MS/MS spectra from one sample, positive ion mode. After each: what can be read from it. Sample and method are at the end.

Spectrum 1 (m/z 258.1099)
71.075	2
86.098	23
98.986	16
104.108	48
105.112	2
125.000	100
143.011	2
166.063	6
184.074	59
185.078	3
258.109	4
Glycero-3-phosphocholine, C8H20NO6P, [M+H]+, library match (level 2). SMILES C[N+](C)(C)CCOP(=O)([O-])OCC(O)CO Stereochemistry is not determined. Class: Glycerophospholipids. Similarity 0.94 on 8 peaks. Retention 16 s.
Fragment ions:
104.108: C5H14NO+ choline
125.000: C2H6O4P+
166.063: C5H13NO3P+ (piece *P(=O)([O-])OCC[N+](C)(C)C)
184.074: C5H15NO4P+ phosphocholine head group
258.109: C8H21NO6P+ (precursor)

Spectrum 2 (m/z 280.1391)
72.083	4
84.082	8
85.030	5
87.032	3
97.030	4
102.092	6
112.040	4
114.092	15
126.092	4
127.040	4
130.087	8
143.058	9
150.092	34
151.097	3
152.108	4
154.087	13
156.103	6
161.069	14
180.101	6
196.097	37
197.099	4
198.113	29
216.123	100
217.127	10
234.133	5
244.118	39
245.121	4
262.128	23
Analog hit: a known compound | CC(C)(C)C(N)C(=O)OCC(=O)C(O)C(O)C(O)CO | [M+H]+ | delta -14.0157 | -CH2. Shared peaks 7, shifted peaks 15. So [M+H]+ of C11H21NO7. The scaffold is a hypothesis. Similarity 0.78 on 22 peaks. Retention 19 s.
Fragment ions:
84.082: C5H10N+
85.030: C4H5O2+
102.092: C5H12NO+
114.092: C6H12NO+
130.087: C6H12NO2+
150.092: C9H12NO+
152.108: C9H14NO+
154.087: C8H12NO2+
156.103: C8H14NO2+
196.097: C10H14NO3+
198.113: C10H16NO3+
216.123: C10H18NO4+
244.118: C11H18NO5+
262.128: C11H20NO6+

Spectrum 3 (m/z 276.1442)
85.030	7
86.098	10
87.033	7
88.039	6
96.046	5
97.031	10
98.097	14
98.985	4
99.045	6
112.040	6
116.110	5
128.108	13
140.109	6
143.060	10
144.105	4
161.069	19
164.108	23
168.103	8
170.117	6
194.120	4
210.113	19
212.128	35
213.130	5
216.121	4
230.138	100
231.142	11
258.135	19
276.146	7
Ion formula C12H22NO6+; adduct and structure open. Class: Carboxylic acids and derivatives. Retention 20 s.
Fragment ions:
88.039: C3H6NO2+
96.046: C5H6NO+
98.097: C6H12N+
99.045: C5H7O2+
112.040: C5H6NO2+
128.108: C7H14NO+
164.108: C10H14NO+
168.103: C9H14NO2+
210.113: C11H16NO3+
212.128: C11H18NO3+
230.138: C11H20NO4+
258.135: C12H20NO5+
276.146: C12H22NO6+ (precursor)

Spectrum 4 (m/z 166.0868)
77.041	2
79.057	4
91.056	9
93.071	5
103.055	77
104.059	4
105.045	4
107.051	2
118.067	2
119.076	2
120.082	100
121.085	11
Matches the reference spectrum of Phenylalanine. Formula C9H11NO2, ion [M+H]+, structure NC(Cc1ccccc1)C(=O)O. A positional isomer or stereoisomer could give the same spectrum. Compound class: Carboxylic acids and derivatives. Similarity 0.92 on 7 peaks. Retention 28 s.
Fragment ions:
103.055: C8H7+
120.082: C8H10N+ phenylalanine immonium

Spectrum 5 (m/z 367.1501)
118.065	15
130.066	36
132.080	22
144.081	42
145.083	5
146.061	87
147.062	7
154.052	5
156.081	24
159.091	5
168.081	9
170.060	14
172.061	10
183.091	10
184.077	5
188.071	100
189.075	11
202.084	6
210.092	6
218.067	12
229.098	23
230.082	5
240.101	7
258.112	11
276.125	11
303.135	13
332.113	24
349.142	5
Neutral formula C17H22N2O7 ([M+H]+); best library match 1-beta-D-Glucopyranosyl-L-tryptophan, SMILES NC(Cc1cn(C2OC(CO)C(O)C(O)C2O)c2ccccc12)C(=O)O. No standard was run, so an isomer is possible. Belongs to Nucleosides, nucleotides, and analogues / Nucleoside and nucleotide analogues. Retention 48 s.
Fragment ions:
118.065: C8H8N+
130.066: C9H8N+ indolylmethyl (quinolinium)
144.081: C10H10N+
146.061: C9H8NO+
156.081: C11H10N+
168.081: C12H10N+
170.060: C11H8NO+
172.061: C7H10NO4+
184.077: C12H10NO+
188.071: C11H10NO2+
210.092: C14H12NO+
218.067: C8H12NO6+
229.098: C13H13N2O2+
230.082: C13H12NO3+
258.112: C15H16NO3+
276.125: C15H18NO4+
303.135: C16H19N2O4+
332.113: C17H18NO6+

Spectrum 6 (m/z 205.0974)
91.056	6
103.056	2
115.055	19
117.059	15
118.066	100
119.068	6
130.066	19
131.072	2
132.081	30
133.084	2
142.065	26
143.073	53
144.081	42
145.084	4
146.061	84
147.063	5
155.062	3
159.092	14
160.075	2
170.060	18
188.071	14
Tryptophan, C11H12N2O2, [M+H]+, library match (level 2). SMILES NC(Cc1c[nH]c2ccccc12)C(=O)O. Compound class: Organoheterocyclic compounds / Indoles and derivatives. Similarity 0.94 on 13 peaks. Retention 51 s.
Fragment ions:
115.055: C9H7+
118.066: C8H8N+ (piece *c1c[nH]c2ccccc12)
130.066: C9H8N+ indolylmethyl (quinolinium)
132.081: C9H10N+ (piece *Cc1c[nH]c2ccccc12)
142.065: C10H8N+
143.073: C10H9N+•
144.081: C10H10N+
146.061: C9H8NO+
159.092: C10H11N2+ tryptophan immonium
170.060: C11H8NO+
188.071: C11H10NO2+

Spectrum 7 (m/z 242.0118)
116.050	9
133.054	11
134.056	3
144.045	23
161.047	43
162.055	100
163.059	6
Likely formula C9H7NO5S ([M+H]+, ion C9H8NO5S+). Retention 100 s.
Fragment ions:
116.050: C8H6N+
144.045: C9H6NO+
161.047: C9H7NO2+•
162.055: C9H8NO2+
Ranked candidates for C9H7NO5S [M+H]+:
0.24 (2-oxo-1H-quinolin-8-yl) hydrogen sulfate, O=c1ccc2cccc(OS(=O)(=O)O)c2[nH]1
0.10 (8-hydroxyquinolin-5-yl) hydrogen sulfate, O=S(=O)(O)Oc1ccc(O)c2ncccc12
0.03 2,8-Quinolinediol 2-sulfate, O=S(=O)(O)Oc1ccc2cccc(O)c2n1
0.63 none of these

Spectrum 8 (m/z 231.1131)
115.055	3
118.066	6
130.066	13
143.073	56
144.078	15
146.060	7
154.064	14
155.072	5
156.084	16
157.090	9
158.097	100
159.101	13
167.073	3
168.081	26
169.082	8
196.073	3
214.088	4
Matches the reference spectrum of Tetrahydroharman-3-carboxylic acid. Formula C13H14N2O2, ion [M+H]+, structure CC1NC(C(=O)O)Cc2c1[nH]c1ccccc21. Isomers are not excluded. (Harmala alkaloids). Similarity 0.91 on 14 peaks. Retention 109 s.
Fragment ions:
118.066: C8H8N+
130.066: C9H8N+ indolylmethyl (quinolinium)
143.073: C10H9N+•
146.060: C9H8NO+
158.097: C11H12N+
168.081: C12H10N+
214.088: C13H12NO2+

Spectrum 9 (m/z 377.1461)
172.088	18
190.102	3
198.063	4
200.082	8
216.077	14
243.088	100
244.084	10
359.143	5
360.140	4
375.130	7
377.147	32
C17H20N4O6, [M+H]+: Riboflavin or an isomer (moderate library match). OC(CO)C(O)C(O)Cn1c2nc(=O)nc(O)c-2nc2cc(C)c(C)cc21. Belongs to Organoheterocyclic compounds > Pteridines and derivatives. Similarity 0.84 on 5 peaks. Retention 195 s.
Fragment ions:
172.088: C10H10N3+
200.082: C11H10N3O+
216.077: C11H10N3O2+
377.147: C17H21N4O6+ (precursor)

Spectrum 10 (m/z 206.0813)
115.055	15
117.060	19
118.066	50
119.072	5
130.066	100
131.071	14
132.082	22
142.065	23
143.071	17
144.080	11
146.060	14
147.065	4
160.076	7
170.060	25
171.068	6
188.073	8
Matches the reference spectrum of Indolelactic acid. Formula C11H11NO3, ion [M+H]+, structure O=C(O)C(O)Cc1c[nH]c2ccccc12. A positional isomer or stereoisomer could give the same spectrum. Class: Organoheterocyclic compounds > Indoles and derivatives. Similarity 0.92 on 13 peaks. Retention 206 s.
Fragment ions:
115.055: C9H7+
118.066: C8H8N+ (piece *c1c[nH]c2ccccc12)
130.066: C9H8N+ indolylmethyl (quinolinium)
132.082: C9H10N+ (piece *Cc1c[nH]c2ccccc12)
142.065: C10H8N+
146.060: C9H8NO+
160.076: C10H10NO+
170.060: C11H8NO+

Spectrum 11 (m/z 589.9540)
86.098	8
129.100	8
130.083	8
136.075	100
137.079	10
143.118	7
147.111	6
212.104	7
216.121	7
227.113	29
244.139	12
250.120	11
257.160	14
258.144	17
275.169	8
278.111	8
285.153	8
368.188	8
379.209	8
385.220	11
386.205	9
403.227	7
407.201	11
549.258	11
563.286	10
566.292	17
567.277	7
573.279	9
No annotation. Retention 213 s.

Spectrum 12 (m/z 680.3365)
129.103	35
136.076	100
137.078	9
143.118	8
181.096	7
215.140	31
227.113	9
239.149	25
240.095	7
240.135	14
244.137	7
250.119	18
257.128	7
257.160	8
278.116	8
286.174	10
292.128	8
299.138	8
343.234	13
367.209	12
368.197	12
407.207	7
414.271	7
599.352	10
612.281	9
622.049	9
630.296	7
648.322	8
Level 4: C38H42FN7O4 | [M+H]+. Retention 221 s.
Fragment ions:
129.103: C6H13N2O+
136.076: C8H10NO+
143.118: C7H15N2O+
215.140: C10H19N2O3+
239.149: C9H17N7O+•
240.095: C14H11FN3+
250.119: C12H16N3O3+
368.197: C21H26N3O3+
599.352: C38H43N6O+

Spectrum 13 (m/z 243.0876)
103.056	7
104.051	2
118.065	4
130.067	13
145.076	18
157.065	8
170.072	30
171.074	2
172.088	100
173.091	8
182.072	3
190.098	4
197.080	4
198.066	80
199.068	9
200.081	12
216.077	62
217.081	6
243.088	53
Level 2: lumichrome | C12H10N4O2 | [M+H]+ | c12nc3cc(C)c(C)cc3nc1nc(O)nc2O. Compound class: Organoheterocyclic compounds / Pteridines and derivatives. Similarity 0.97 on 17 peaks. Retention 237 s.
Fragment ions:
118.065: C8H8N+
130.067: C9H8N+
145.076: C9H9N2+
170.072: C10H8N3+
172.088: C10H10N3+
182.072: C11H8N3+
198.066: C11H8N3O+
216.077: C11H10N3O2+
243.088: C12H11N4O2+ (precursor)

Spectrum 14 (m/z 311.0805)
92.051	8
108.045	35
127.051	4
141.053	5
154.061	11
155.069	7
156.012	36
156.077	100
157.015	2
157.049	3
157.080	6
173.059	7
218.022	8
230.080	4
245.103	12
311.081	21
Ion formula C12H15N4O4S+; adduct and structure open. Class: Benzene and substituted derivatives. Retention 259 s.
Fragment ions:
108.045: C6H6NO+
127.051: C5H7N2O2+
154.061: C6H8N3O2+
156.012: C6H6NO2S+
156.077: C6H10N3O2+
245.103: C12H13N4O2+
311.081: C12H15N4O4S+ (precursor)

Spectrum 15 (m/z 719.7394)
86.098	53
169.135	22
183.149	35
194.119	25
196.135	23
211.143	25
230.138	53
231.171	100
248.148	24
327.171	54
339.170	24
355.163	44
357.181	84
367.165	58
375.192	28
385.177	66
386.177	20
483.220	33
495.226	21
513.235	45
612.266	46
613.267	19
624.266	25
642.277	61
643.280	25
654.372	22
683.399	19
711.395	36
No confident match or formula. Retention 293 s.

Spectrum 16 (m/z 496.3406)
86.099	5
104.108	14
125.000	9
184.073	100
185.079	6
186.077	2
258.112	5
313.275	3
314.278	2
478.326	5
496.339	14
[M+H]+ of LPC 16:0, C24H50NO7P (rule-based lipid annotation). Branching and the place of the chain on the backbone are not determined. Retention 420 s.
Fragment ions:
104.108: C5H14NO+
125.000: C2H6O4P+
184.073: C5H15NO4P+
496.339: C24H51NO7P+ (precursor)

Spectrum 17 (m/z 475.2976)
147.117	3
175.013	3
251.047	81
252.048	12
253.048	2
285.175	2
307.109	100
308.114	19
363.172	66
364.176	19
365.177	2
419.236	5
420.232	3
Likely formula C28H43O4P ([M+H]+, ion C28H44O4P+). Class: Organic phosphoric acids and derivatives. Retention 491 s.
Fragment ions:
251.047: C12H12O4P+
307.109: C16H20O4P+
363.172: C20H28O4P+
419.236: C24H36O4P+
Ranked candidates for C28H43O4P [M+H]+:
0.30 bis(2,4-ditert-butylphenyl) hydrogen phosphate, CC(C)(C)c1ccc(OP(=O)(O)Oc2ccc(C(C)(C)C)cc2C(C)(C)C)c(C(C)(C)C)c1
0.07 bis(2,6-ditert-butylphenyl) hydrogen phosphate, CC(C)(C)c1cccc(C(C)(C)C)c1OP(=O)(O)Oc1c(C(C)(C)C)cccc1C(C)(C)C
0.04 CC(C)(C)CC(C)(C)c1ccc(OP(=O)(O)Oc2ccc(C(C)(C)CC(C)(C)C)cc2)cc1
0.03 bis(3,5-ditert-butylphenyl) hydrogen phosphate, CC(C)(C)c1cc(OP(=O)(O)Oc2cc(C(C)(C)C)cc(C(C)(C)C)c2)cc(C(C)(C)C)c1
0.56 none of these

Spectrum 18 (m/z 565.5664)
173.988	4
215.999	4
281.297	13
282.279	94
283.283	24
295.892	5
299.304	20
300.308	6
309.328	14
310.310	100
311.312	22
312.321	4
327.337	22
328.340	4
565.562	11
Likely formula C36H72N2O2 ([M+H]+, ion C36H73N2O2+). Class: Fatty Acyls. Retention 784 s.
Fragment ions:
281.297: C18H37N2+
282.279: C18H36NO+
309.328: C20H41N2+
310.310: C20H40NO+
327.337: C20H43N2O+
565.562: C36H73N2O2+ (precursor)
Ranked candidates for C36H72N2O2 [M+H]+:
0.53 N-[2-(hexadecanoylamino)ethyl]octadecanamide, CCCCCCCCCCCCCCCCCC(=O)NCCNC(=O)CCCCCCCCCCCCCCC
0.47 none of these

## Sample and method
Source given for the study: food metagenome
Mass spectrometer: maXis
Preparation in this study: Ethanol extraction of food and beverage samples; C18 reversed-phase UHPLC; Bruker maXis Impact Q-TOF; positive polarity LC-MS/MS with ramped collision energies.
Material: food and beverage
Extract: ethanol
Method: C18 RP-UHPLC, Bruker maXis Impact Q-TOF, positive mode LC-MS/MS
Project: Global Foodomics dataset 3500
Tags: food
